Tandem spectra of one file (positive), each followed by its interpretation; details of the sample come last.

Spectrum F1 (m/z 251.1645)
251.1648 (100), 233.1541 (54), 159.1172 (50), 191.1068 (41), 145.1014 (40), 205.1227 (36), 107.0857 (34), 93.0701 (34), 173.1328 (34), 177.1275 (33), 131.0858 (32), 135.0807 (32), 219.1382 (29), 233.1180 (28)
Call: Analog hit: artemisinin | CC1CCC2C(C)C(=O)OC3OC4(C)CCC1C32OO4 | [M+H-H2O]+ | delta -13.9793 | +H2 -O. Ion formula C15H23O3+. The scaffold is a hypothesis. Observed at 370 s.
Fragment ions: 251.1648: C15H23O3+ precursor; 233.1541: C15H21O2+; 219.1382: C14H19O2+; 205.1227: C13H17O2+; 191.1068: C12H15O2+; 177.1275: C12H17O+; 173.1328: C13H17+; 159.1172: C12H15+; 145.1014: C11H13+; 135.0807: C9H11O+; 131.0858: C10H11+; 107.0857: C8H11+; 93.0701: C7H9+

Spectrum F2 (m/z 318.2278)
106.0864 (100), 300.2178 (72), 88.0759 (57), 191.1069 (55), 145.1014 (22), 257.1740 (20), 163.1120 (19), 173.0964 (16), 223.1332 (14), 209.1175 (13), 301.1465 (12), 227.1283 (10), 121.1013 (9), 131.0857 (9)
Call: Ion C16H32NO5+, likely [M+H]+ of C16H31NO5; structure open. (p = 0.91). Observed at 379 s.
Fragment ions: 300.2178: C16H30NO4+; 223.1332: C13H19O3+; 173.0964: C12H13O+; 163.1120: C11H15O+; 145.1014: C11H13+; 131.0857: C10H11+; 121.1013: C9H13+; 106.0864: C4H12NO2+; 88.0759: C4H10NO+

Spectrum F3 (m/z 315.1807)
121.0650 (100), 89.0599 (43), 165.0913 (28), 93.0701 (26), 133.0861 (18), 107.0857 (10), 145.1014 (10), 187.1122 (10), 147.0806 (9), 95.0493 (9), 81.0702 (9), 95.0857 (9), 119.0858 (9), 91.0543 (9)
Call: Composition C16H27O6+; not identified further. This ion alone may not settle the call. (p = 0.95). Observed at 384 s.
Fragment ions: 187.1122: C13H15O+; 165.0913: C10H13O2+; 147.0806: C10H11O+; 145.1014: C11H13+; 133.0861: C6H13O3+; 121.0650: C8H9O+; 119.0858: C9H11+; 107.0857: C8H11+; 95.0857: C7H11+; 95.0493: C6H7O+; 93.0701: C7H9+; 91.0543: C7H7+; 89.0599: C4H9O2+; 81.0702: C6H9+

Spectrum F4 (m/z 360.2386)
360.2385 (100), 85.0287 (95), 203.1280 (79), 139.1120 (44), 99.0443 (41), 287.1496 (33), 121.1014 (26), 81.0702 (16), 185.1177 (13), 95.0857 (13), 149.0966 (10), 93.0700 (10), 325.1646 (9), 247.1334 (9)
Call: Lipid: CAR 11:1;O2 (C18H33NO6, [M+H]+). Observed at 385 s.
Fragment ions: 360.2385: C18H34NO6+ precursor; 287.1496: C14H23O6+; 247.1334: C15H19O3+; 203.1280: C10H19O4+; 185.1177: C10H17O3+; 149.0966: C10H13O+; 139.1120: C9H15O+; 121.1014: C9H13+; 99.0443: C5H7O2+; 95.0857: C7H11+; 93.0700: C7H9+; 85.0287: C4H5O2+; 81.0702: C6H9+

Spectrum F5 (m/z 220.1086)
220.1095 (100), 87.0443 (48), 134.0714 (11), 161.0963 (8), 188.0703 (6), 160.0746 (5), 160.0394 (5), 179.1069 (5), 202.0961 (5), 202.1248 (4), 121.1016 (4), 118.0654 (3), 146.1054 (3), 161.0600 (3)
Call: Ion C11H14N3O2+, likely [M+H]+ of C11H13N3O2; structure open. (p = 0.94). Observed at 404 s.
Fragment ions: 220.1095: C11H14N3O2+ precursor; 161.0600: C10H9O2+; 160.0394: C9H6NO2+; 134.0714: C7H8N3+; 121.1016: C9H13+; 118.0654: C8H8N+; 87.0443: C4H7O2+

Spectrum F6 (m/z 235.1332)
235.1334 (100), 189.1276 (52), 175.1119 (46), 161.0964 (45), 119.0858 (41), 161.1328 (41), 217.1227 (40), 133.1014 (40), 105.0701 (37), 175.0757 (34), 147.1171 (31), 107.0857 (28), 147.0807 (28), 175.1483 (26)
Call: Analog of Damsin (C=C1C(=O)OC2C1CCC(C)C1CCC(=O)C12C); mass difference -14.0157, -CH2. Formula C14H18O3, [M+H]+. The scaffold is a hypothesis. Observed at 412 s.
Fragment ions: 235.1334: C14H19O3+ precursor; 217.1227: C14H17O2+; 189.1276: C13H17O+; 175.1119: C12H15O+; 175.0757: C11H11O2+; 161.1328: C12H17+; 161.0964: C11H13O+; 147.1171: C11H15+; 147.0807: C10H11O+; 133.1014: C10H13+; 119.0858: C9H11+; 107.0857: C8H11+; 105.0701: C8H9+

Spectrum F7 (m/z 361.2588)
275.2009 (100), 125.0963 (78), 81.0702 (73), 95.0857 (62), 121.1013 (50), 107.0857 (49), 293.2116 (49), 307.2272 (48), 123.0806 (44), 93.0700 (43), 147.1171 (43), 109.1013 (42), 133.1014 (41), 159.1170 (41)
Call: Ion C19H37O6+, likely [M+H]+ of C19H36O6; structure open. (p = 0.97). Observed at 428 s.
Fragment ions: 307.2272: C19H31O3+; 293.2116: C18H29O3+; 275.2009: C18H27O2+; 159.1170: C12H15+; 147.1171: C11H15+; 133.1014: C10H13+; 125.0963: C8H13O+; 123.0806: C8H11O+; 121.1013: C9H13+; 109.1013: C8H13+; 107.0857: C8H11+; 95.0857: C7H11+; 93.0700: C7H9+; 81.0702: C6H9+

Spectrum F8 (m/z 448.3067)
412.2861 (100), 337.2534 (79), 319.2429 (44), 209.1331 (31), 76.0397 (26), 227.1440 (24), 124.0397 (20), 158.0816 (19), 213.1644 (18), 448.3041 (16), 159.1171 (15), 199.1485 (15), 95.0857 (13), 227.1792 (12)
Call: [M+H-H2O]+ of glycocholic acid (C26H43NO6); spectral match. CC(CCC(=O)NCC(=O)O)C1CCC2C3C(O)CC4CC(O)CCC4(C)C3CC(O)C12C. Observed at 465 s.
Fragment ions: 448.3041: C26H42NO5+ precursor; 412.2861: C26H38NO3+; 337.2534: C24H33O+; 319.2429: C24H31+; 227.1792: C17H23+; 227.1440: C16H19O+; 213.1644: C16H21+; 209.1331: C16H17+; 199.1485: C15H19+; 159.1171: C12H15+; 158.0816: C7H12NO3+ (piece *C(C)CCC(=O)NCC(=O)O); 95.0857: C7H11+; 76.0397: C2H6NO2+

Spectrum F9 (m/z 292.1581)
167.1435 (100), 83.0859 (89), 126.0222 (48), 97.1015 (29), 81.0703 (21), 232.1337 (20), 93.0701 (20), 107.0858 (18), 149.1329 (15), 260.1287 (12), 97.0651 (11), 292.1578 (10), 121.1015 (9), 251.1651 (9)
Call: Ion C13H26NO4S+, likely [M+H]+ of C13H25NO4S; structure open. (p = 0.90). Observed at 465 s.
Fragment ions: 292.1578: C13H26NO4S+ precursor; 167.1435: C11H19O+; 149.1329: C11H17+; 126.0222: C2H8NO3S+; 121.1015: C9H13+; 107.0858: C8H11+; 97.1015: C7H13+; 97.0651: C6H9O+; 93.0701: C7H9+; 83.0859: C6H11+; 81.0703: C6H9+

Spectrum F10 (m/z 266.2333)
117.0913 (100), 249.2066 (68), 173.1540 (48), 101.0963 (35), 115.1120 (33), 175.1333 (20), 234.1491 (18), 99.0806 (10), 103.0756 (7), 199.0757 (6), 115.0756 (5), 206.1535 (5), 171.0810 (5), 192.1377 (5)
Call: Ion C13H32NO4+, likely [M+NH4]+ of C13H28O4; structure open. (p = 0.95). Observed at 472 s.
Fragment ions: 249.2066: C13H29O4+; 173.1540: C10H21O2+; 117.0913: C6H13O2+; 115.1120: C7H15O+; 115.0756: C6H11O2+; 103.0756: C5H11O2+; 101.0963: C6H13O+; 99.0806: C6H11O+

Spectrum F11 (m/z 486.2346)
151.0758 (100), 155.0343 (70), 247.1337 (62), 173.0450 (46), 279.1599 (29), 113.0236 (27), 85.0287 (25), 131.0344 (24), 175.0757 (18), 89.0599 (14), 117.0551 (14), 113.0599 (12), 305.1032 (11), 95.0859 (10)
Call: Ion C23H36NO10+, likely [M+NH4]+ of C23H32O10; structure open. (p = 0.97). Observed at 473 s.
Structure candidates for C23H32O10 [M+NH4]+, most likely first: COC(=O)CCC1(C)CCc2cc(OC3OC(C(=O)OC)C(O)C(O)C3O)c(C)c(C)c2O1 (in silico) 0.10; none of these 0.90
Fragment ions: 279.1599: C16H23O4+; 247.1337: C15H19O3+; 175.0757: C11H11O2+; 173.0450: C7H9O5+; 155.0343: C7H7O4+; 151.0758: C9H11O2+; 131.0344: C5H7O4+; 117.0551: C5H9O3+; 113.0599: C6H9O2+; 113.0236: C5H5O3+; 95.0859: C7H11+; 89.0599: C4H9O2+; 85.0287: C4H5O2+

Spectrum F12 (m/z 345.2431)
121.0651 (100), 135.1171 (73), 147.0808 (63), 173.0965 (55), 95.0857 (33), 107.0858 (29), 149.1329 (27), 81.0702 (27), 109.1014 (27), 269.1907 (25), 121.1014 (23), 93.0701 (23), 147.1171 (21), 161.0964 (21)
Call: Composition C22H33O3+; not identified further. Class: Steroids and steroid derivatives. (p = 1.00). Observed at 492 s.
Fragment ions: 269.1907: C19H25O+; 173.0965: C12H13O+; 161.0964: C11H13O+; 149.1329: C11H17+; 147.1171: C11H15+; 147.0808: C10H11O+; 135.1171: C10H15+; 121.1014: C9H13+; 121.0651: C8H9O+; 109.1014: C8H13+; 107.0858: C8H11+; 95.0857: C7H11+; 93.0701: C7H9+; 81.0702: C6H9+

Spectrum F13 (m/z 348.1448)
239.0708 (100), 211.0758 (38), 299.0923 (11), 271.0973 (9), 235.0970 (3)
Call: Ion C18H22NO6+, likely [M+NH4]+ of C18H18O6; structure open. (p = 0.98). Observed at 495 s.
Fragment ions: 299.0923: C17H15O5+; 271.0973: C16H15O4+; 239.0708: C15H11O3+; 211.0758: C14H11O2+

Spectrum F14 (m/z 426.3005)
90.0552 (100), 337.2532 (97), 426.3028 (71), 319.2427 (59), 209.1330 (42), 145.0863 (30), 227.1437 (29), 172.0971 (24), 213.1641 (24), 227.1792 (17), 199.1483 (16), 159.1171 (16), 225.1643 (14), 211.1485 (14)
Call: Level 3: related to the [M+H-2H2O]+ ion of Alanine conjugated chenodeoxycholic acid, CC(NC(=O)CCC(C)C1CCC2C3C(O)CC4CC(O)CCC4(C)C3CCC12C)C(=O)O, with -H2 (-2.0157 Da). Ion formula C27H40NO3+. Treat the relationship as a lead only. Observed at 504 s.
Fragment ions: 426.3028: C27H40NO3+ precursor; 337.2532: C24H33O+; 319.2427: C24H31+; 227.1792: C17H23+; 227.1437: C16H19O+; 225.1643: C17H21+; 213.1641: C16H21+; 211.1485: C16H19+; 209.1330: C16H17+; 199.1483: C15H19+; 172.0971: C8H14NO3+; 159.1171: C12H15+; 90.0552: C3H8NO2+

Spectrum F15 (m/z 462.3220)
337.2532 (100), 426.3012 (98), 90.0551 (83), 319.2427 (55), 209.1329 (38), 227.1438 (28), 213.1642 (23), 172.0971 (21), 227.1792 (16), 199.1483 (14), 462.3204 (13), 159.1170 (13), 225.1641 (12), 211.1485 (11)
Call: Putatively Ala-CA (C27H45NO6, [M+H-H2O]+): CC(NC(=O)CCC(C)C1CCC2C3C(O)CC4CC(O)CCC4(C)C3CC(O)C12C)C(=O)O. Observed at 505 s.
Fragment ions: 462.3204: C27H44NO5+ precursor; 426.3012: C27H40NO3+; 337.2532: C24H33O+; 319.2427: C24H31+; 227.1792: C17H23+; 227.1438: C16H19O+; 225.1641: C17H21+; 213.1642: C16H21+; 211.1485: C16H19+; 209.1329: C16H17+; 199.1483: C15H19+; 172.0971: C8H14NO3+ (piece *C(C)CCC(=O)NC(C)C(=O)O); 159.1170: C12H15+; 90.0551: C3H8NO2+

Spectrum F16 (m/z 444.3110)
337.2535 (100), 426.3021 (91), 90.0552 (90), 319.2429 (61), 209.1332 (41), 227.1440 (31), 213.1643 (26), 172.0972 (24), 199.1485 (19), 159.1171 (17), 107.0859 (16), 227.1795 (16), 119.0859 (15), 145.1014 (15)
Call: Ala-CA, CC(NC(=O)CCC(C)C1CCC2C3C(O)CC4CC(O)CCC4(C)C3CC(O)C12C)C(=O)O or a close isomer (C27H45NO6, [M+H-2H2O]+). (p = 0.92). Observed at 506 s.
Structure candidates for C27H45NO6 [M+H-2H2O]+, most likely first: Ala-CA, CC(NC(=O)CCC(C)C1CCC2C3C(O)CC4CC(O)CCC4(C)C3CC(O)C12C)C(=O)O 0.46; Cholylsarcosine, CC(CCC(=O)N(C)CC(=O)O)C1CCC2C3C(O)CC4CC(O)CCC4(C)C3CC(O)C12C 0.16; none of these 0.38
Fragment ions: 426.3021: C27H40NO3+; 337.2535: C24H33O+; 319.2429: C24H31+; 227.1795: C17H23+; 227.1440: C16H19O+; 213.1643: C16H21+; 209.1332: C16H17+; 199.1485: C15H19+; 172.0972: C8H14NO3+; 159.1171: C12H15+; 145.1014: C11H13+; 119.0859: C9H11+; 107.0859: C8H11+; 90.0552: C3H8NO2+

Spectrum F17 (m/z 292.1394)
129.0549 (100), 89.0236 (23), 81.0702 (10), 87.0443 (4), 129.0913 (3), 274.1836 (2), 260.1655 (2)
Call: Ion C12H22NO7+, likely [M+NH4]+ of C12H18O7; structure open. (p = 0.97). Observed at 510 s.
Structure candidates for C12H18O7 [M+NH4]+, most likely first: C=CCOC(=O)OCCOCCOC(=O)OCC=C 0.40; none of these 0.60
Fragment ions: 129.0549: C6H9O3+; 89.0236: C3H5O3+; 87.0443: C4H7O2+; 81.0702: C6H9+

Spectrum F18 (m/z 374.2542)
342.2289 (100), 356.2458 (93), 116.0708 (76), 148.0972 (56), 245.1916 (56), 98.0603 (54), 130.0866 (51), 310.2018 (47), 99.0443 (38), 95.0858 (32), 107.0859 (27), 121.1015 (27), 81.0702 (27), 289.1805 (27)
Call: Composition C19H36NO6+; not identified further. (p = 0.91). Observed at 514 s.
Fragment ions: 342.2289: C18H32NO5+; 310.2018: C17H28NO4+; 289.1805: C18H25O3+; 148.0972: C6H14NO3+; 130.0866: C6H12NO2+; 121.1015: C9H13+; 116.0708: C5H10NO2+; 107.0859: C8H11+; 99.0443: C5H7O2+; 98.0603: C5H8NO+; 95.0858: C7H11+; 81.0702: C6H9+

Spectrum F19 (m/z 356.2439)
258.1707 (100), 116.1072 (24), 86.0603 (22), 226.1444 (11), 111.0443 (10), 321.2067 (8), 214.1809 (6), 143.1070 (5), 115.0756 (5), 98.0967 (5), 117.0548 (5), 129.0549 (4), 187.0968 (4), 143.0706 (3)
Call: Composition C19H34NO5+; not identified further. (p = 0.93). Observed at 517 s.
Fragment ions: 321.2067: C19H29O4+; 258.1707: C13H24NO4+; 226.1444: C12H20NO3+; 214.1809: C12H24NO2+; 143.1070: C8H15O2+; 117.0548: C5H9O3+; 115.0756: C6H11O2+; 111.0443: C6H7O2+

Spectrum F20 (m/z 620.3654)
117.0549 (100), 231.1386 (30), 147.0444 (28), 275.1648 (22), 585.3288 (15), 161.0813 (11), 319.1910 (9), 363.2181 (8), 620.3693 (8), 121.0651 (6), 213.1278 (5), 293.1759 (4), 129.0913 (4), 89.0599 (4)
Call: Ion C30H54NO12+, likely [M+NH4]+ of C30H50O12; structure open. (p = 0.99). Observed at 528 s.
Fragment ions: 620.3693: C30H54NO12+ precursor; 585.3288: C30H49O11+; 319.1910: C19H27O4+; 293.1759: C17H25O4+; 275.1648: C17H23O3+; 231.1386: C15H19O2+; 213.1278: C15H17O+; 161.0813: C7H13O4+; 147.0444: C9H7O2+; 121.0651: C8H9O+; 117.0549: C5H9O3+

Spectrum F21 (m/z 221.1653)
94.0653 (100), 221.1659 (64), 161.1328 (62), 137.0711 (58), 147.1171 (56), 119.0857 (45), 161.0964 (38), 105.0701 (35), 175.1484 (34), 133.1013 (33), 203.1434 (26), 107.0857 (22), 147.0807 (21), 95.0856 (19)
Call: Ion C13H21N2O+, likely [M+H]+ of C13H20N2O; structure open. (p = 0.96). Observed at 545 s.
Fragment ions: 221.1659: C13H21N2O+ precursor; 161.1328: C12H17+; 161.0964: C11H13O+; 147.1171: C11H15+; 147.0807: C10H11O+; 137.0711: C7H9N2O+; 133.1013: C10H13+; 119.0857: C9H11+; 107.0857: C8H11+; 105.0701: C8H9+; 95.0856: C7H11+; 94.0653: C6H8N+

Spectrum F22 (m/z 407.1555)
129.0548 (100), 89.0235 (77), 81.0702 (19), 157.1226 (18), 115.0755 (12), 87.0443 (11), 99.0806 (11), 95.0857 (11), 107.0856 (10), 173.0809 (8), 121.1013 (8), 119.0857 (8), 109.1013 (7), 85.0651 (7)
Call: Ion formula probably C17H27O11+. (p = 0.56). Observed at 550 s.
Structure candidates for C17H26O11 [M+H]+, most likely first: C=CCOC(=O)OCCOCCOC(=O)OCCOCCOC(=O)OCC=C (in silico) 0.12; none of these 0.88
Fragment ions: 173.0809: C8H13O4+; 157.1226: C9H17O2+; 129.0548: C6H9O3+; 121.1013: C9H13+; 119.0857: C9H11+; 115.0755: C6H11O2+; 109.1013: C8H13+; 107.0856: C8H11+; 99.0806: C6H11O+; 95.0857: C7H11+; 89.0235: C3H5O3+; 87.0443: C4H7O2+; 85.0651: C5H9O+; 81.0702: C6H9+

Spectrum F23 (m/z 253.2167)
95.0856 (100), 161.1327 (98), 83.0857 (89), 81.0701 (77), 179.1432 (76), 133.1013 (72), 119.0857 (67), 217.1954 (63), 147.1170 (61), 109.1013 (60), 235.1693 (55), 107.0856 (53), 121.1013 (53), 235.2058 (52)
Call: Composition C16H29O2+; not identified further. (p = 1.00). Observed at 565 s.
Fragment ions: 235.2058: C16H27O+; 217.1954: C16H25+; 179.1432: C12H19O+; 133.1013: C10H13+; 121.1013: C9H13+; 119.0857: C9H11+; 109.1013: C8H13+; 107.0856: C8H11+; 95.0856: C7H11+; 83.0857: C6H11+; 81.0701: C6H9+

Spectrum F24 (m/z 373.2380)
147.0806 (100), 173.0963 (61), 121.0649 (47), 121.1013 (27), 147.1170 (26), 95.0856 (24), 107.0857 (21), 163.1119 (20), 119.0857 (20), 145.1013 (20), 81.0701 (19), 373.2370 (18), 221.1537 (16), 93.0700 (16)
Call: Composition C23H33O4+; not identified further. (p = 1.00). Observed at 585 s.
Fragment ions: 373.2370: C23H33O4+ precursor; 221.1537: C14H21O2+; 173.0963: C12H13O+; 163.1119: C11H15O+; 147.1170: C11H15+; 147.0806: C10H11O+; 145.1013: C11H13+; 121.1013: C9H13+; 121.0649: C8H9O+; 119.0857: C9H11+; 107.0857: C8H11+; 95.0856: C7H11+; 93.0700: C7H9+; 81.0701: C6H9+

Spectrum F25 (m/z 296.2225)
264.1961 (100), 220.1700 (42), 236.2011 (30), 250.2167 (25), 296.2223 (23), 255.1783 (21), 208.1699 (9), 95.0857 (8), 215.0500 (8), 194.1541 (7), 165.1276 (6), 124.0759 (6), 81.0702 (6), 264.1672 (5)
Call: Ion C17H30NO3+, likely [M+H]+ of C17H29NO3; structure open. (p = 0.83). Observed at 585 s.
Fragment ions: 296.2223: C17H30NO3+ precursor; 264.1961: C16H26NO2+; 250.2167: C16H28NO+; 236.2011: C15H26NO+; 220.1700: C14H22NO+; 208.1699: C13H22NO+; 194.1541: C12H20NO+; 165.1276: C11H17O+; 124.0759: C7H10NO+; 95.0857: C7H11+; 81.0702: C6H9+

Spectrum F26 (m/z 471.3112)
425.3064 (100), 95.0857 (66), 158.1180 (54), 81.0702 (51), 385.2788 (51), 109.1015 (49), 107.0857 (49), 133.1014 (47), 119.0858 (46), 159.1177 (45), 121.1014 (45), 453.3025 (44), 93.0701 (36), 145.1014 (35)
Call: Composition C29H43O5+; not identified further. (p = 0.99). Observed at 588 s.
Structure candidates for C29H42O5 [M+H]+, most likely first: Camphoratin G, C=C(CCC(C)C1CCC2C3=C(C(=O)CC21C)C1(C)CCC(=O)C(C)C1CC3O)C(C)C(=O)O 0.07; CC(=CCCC(C)C1CCC2(C)C3CCC45OCC3(C(=O)CC12C)C4CCC(=O)C5C)C(=O)O 0.04; CC(=O)C1CCC2(C(=O)O)CCC3(C)C(CCC4C5(C)C=C(O)C(=O)C(C)(C)C5CCC43C)C12 0.04; none of these 0.85
Fragment ions: 425.3064: C28H41O3+; 159.1177: C12H15+; 145.1014: C11H13+; 133.1014: C10H13+; 121.1014: C9H13+; 119.0858: C9H11+; 109.1015: C8H13+; 107.0857: C8H11+; 95.0857: C7H11+; 93.0701: C7H9+; 81.0702: C6H9+

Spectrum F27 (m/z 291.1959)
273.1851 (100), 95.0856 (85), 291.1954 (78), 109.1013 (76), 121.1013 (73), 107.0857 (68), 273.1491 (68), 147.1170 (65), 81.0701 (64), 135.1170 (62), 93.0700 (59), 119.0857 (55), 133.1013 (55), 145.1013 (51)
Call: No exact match. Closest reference: a known compound, C=C1CCC2C(C)(C(=O)O)CCCC2(C)C1CCC(=CCO)CO ([M+H-H2O]+ 319.2268), shifted by -28.0313 (-C2H4). That gives C18H27O3+. The link is tentative. Observed at 590 s.
Fragment ions: 291.1954: C18H27O3+ precursor; 273.1851: C18H25O2+; 147.1170: C11H15+; 145.1013: C11H13+; 135.1170: C10H15+; 133.1013: C10H13+; 121.1013: C9H13+; 119.0857: C9H11+; 109.1013: C8H13+; 107.0857: C8H11+; 95.0856: C7H11+; 93.0700: C7H9+; 81.0701: C6H9+

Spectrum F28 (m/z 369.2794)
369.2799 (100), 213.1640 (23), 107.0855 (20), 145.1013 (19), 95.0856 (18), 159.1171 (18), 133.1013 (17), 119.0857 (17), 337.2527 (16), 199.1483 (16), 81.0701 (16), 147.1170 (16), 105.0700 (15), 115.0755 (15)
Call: Composition C25H37O2+; not identified further. (p = 1.00). Observed at 592 s.
Fragment ions: 369.2799: C25H37O2+ precursor; 337.2527: C24H33O+; 213.1640: C16H21+; 199.1483: C15H19+; 159.1171: C12H15+; 147.1170: C11H15+; 145.1013: C11H13+; 133.1013: C10H13+; 119.0857: C9H11+; 115.0755: C6H11O2+; 107.0855: C8H11+; 105.0700: C8H9+; 95.0856: C7H11+; 81.0701: C6H9+

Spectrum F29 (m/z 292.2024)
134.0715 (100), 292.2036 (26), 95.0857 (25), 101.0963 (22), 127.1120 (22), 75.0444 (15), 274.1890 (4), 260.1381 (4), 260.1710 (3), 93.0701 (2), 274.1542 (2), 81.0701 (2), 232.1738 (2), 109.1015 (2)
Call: Ion formula probably C16H26N3O2+. (p = 0.85). Observed at 597 s.
Fragment ions: 292.2036: C16H26N3O2+ precursor; 134.0715: C7H8N3+; 127.1120: C8H15O+; 101.0963: C6H13O+; 95.0857: C7H11+; 75.0444: C3H7O2+

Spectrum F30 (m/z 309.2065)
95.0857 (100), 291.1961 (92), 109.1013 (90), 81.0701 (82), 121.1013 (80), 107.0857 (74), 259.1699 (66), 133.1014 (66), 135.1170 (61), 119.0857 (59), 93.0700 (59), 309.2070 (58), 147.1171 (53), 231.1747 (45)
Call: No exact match. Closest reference: FA 18:3;O ([M+H-H2O]+ 277.2162), shifted by +31.9898 (+O2). That gives C18H29O4+. The formula is firmer than the structure. Observed at 608 s.
Fragment ions: 309.2070: C18H29O4+ precursor; 291.1961: C18H27O3+; 259.1699: C17H23O2+; 231.1747: C16H23O+; 147.1171: C11H15+; 135.1170: C10H15+; 133.1014: C10H13+; 121.1013: C9H13+; 119.0857: C9H11+; 109.1013: C8H13+; 107.0857: C8H11+; 95.0857: C7H11+; 93.0700: C7H9+; 81.0701: C6H9+

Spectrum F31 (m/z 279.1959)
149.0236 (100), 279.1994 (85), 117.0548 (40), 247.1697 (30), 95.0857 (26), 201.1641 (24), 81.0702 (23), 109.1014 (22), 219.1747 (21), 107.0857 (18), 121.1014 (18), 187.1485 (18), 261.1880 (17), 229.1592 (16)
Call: No annotation. Observed at 610 s.

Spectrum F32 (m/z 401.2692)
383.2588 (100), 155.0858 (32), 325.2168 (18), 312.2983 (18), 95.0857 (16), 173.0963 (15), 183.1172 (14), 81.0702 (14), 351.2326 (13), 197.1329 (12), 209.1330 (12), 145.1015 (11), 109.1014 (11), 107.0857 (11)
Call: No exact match. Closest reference: a known compound, COC(=O)CCC(C)C1CCC2C3CC(=O)C4CC(O)CCC4(C)C3CCC12C ([M+H]+ 405.2999), shifted by -4.0313 (-H4). Formula C25H36O4, [M+H]+. The scaffold is a hypothesis. Observed at 611 s.
Fragment ions: 383.2588: C25H35O3+; 351.2326: C24H31O2+; 209.1330: C16H17+; 197.1329: C15H17+; 183.1172: C14H15+; 173.0963: C12H13O+; 155.0858: C12H11+; 145.1015: C11H13+; 109.1014: C8H13+; 107.0857: C8H11+; 95.0857: C7H11+; 81.0702: C6H9+

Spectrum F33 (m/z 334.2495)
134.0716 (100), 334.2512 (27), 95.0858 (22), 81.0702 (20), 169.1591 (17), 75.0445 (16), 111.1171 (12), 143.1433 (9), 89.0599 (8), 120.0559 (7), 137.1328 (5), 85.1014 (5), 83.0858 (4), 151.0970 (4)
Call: Ion formula probably C19H32N3O2+. (p = 0.58). Observed at 649 s.
Fragment ions: 334.2512: C19H32N3O2+ precursor; 169.1591: C11H21O+; 143.1433: C9H19O+; 137.1328: C10H17+; 134.0716: C7H8N3+; 120.0559: C6H6N3+; 111.1171: C8H15+; 95.0858: C7H11+; 85.1014: C6H13+; 83.0858: C6H11+; 81.0702: C6H9+; 75.0445: C3H7O2+

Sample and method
Source given for the study: environmental samples
MS platform: Q Exactive
Study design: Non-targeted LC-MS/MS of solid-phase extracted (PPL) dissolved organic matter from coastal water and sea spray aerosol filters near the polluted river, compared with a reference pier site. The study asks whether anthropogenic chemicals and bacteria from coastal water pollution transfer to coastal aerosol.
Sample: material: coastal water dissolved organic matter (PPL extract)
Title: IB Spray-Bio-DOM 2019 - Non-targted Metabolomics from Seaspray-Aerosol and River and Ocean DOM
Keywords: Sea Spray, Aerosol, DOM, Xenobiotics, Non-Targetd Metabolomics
